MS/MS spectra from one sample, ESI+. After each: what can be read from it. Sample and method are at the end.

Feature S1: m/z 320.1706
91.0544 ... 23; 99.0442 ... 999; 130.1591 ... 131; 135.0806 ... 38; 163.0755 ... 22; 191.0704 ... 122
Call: Tentative composition C14H26NO7+. Likely class: Carboxylic acids and derivatives. Retention 7.7 min.
Peak formulas, by exact mass: 99.0442 C5H7O2+; 130.1591 C8H20N+ loss of C6H6O7; 191.0704 C11H11O3+ loss of C3H15NO4

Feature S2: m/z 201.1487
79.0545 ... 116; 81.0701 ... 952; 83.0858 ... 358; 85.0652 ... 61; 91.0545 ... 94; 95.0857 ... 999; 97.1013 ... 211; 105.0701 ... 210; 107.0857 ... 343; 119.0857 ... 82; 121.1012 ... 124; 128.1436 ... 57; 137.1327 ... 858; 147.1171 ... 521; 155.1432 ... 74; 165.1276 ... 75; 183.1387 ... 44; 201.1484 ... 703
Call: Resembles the [M+H-H2O]+ spectrum of Brassylic acid (O=C(O)CCCCCCCCCCCC(=O)O, m/z 227.1642); the precursor differs by -C2H2. (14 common, 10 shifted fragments) Ion formula C11H21O3+. The scaffold is a hypothesis. Retention 8.4 min.
Peak formulas, by exact mass: 79.0545 C6H7+ loss of C5H14O3; 81.0701 C6H9+ loss of C5H12O3; 83.0858 C6H11+ loss of C5H10O3; 85.0652 C5H9O+ loss of C6H12O2; 91.0545 C7H7+ loss of C4H14O3; 95.0857 C7H11+ loss of C4H10O3; 97.1013 C7H13+ loss of C4H8O3; 105.0701 C8H9+ loss of C3H12O3; 107.0857 C8H11+ loss of C3H10O3; 119.0857 C9H11+ loss of C2H10O3; 121.1012 C9H13+ loss of C2H8O3; 137.1327 C10H17+ loss of CH2O2 + H2O; 147.1171 C11H15+ loss of 3 H2O; 155.1432 C10H19O+ loss of CH2O2; 165.1276 C11H17O+ loss of 2 H2O; 183.1387 C11H19O2+ loss of H2O; 201.1484 C11H21O3+ (precursor)

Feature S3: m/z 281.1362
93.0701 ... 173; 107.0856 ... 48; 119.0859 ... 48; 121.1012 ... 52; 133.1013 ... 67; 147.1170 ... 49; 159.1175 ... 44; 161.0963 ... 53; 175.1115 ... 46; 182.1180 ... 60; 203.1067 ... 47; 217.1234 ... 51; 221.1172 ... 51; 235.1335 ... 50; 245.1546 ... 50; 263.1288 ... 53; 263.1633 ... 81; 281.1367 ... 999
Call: The ion is C13H22NaO5+. This ion alone may not settle the call. Retention 8.6 min.
Peak formulas, by exact mass: 93.0701 C7H9+ loss of C6H13NaO5; 107.0856 C8H11+ loss of C5H11NaO5; 119.0859 C9H11+ loss of C4H11NaO5; 121.1012 C9H13+ loss of C4H9NaO5; 133.1013 C10H13+ loss of C3H9NaO5; 147.1170 C11H15+ loss of C2H7NaO5; 159.1175 C12H15+ loss of CH7NaO5; 161.0963 C11H13O+ loss of C2H9NaO4; 175.1115 C12H15O+ loss of CH7NaO4; 203.1067 C13H15O2+ loss of H7NaO3; 221.1172 C13H17O3+ loss of H5NaO2; 281.1367 C13H22NaO5+ (precursor)

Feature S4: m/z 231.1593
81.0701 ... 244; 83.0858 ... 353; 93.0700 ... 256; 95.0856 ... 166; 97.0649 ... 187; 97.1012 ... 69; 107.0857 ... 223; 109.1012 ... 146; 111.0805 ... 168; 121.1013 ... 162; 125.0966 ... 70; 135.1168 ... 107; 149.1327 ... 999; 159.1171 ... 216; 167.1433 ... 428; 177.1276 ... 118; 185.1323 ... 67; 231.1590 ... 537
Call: Putatively Dodecanedioic acid (C12H22O4, [M+H]+): O=C(O)CCCCCCCCCCC(=O)O Branching and double-bond position are not determined by this spectrum. Belongs to Lipids and lipid-like molecules / Fatty Acyls. Retention 8.8 min.
Peak formulas, by exact mass: 81.0701 C6H9+ loss of C6H14O4; 83.0858 C6H11+ loss of C6H12O4; 93.0700 C7H9+ loss of C5H14O4; 95.0856 C7H11+ loss of C5H12O4; 97.0649 C6H9O+ loss of C6H14O3; 97.1012 C7H13+ loss of C5H10O4; 107.0857 C8H11+ loss of C4H12O4; 109.1012 C8H13+ loss of C4H10O4; 111.0805 C7H11O+ loss of C5H12O3; 121.1013 C9H13+ loss of C3H10O4; 125.0966 C8H13O+ loss of C4H10O3; 135.1168 C10H15+ loss of C2H8O4; 149.1327 C11H17+ loss of CH6O4; 159.1171 C12H15+ loss of H8O4; 167.1433 C11H19O+ loss of CH2O2 + H2O; 177.1276 C12H17O+ loss of 3 H2O; 231.1590 C12H23O4+ (precursor)

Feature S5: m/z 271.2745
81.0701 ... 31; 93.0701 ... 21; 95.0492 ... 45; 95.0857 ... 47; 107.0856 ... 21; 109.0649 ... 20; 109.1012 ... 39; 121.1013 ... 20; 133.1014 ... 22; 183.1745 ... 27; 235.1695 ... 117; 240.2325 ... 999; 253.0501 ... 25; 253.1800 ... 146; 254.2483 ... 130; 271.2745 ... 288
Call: C16H35N2O+; most likely C16H34N2O as [M+H]+. No structure assigned. Retention 9.4 min.
Peak formulas, by exact mass: 95.0492 C6H7O+ loss of C10H28N2; 95.0857 C7H11+ loss of C9H24N2O; 240.2325 C15H30NO+ loss of CH5N; 254.2483 C16H32NO+ loss of NH3; 271.2745 C16H35N2O+ (precursor)

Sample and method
Source given for the study: environmental samples
Acquired on: Q Exactive
Sample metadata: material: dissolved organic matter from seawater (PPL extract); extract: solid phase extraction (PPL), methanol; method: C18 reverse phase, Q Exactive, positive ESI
Dataset: Lab ETNP 2017 and 2018
Repository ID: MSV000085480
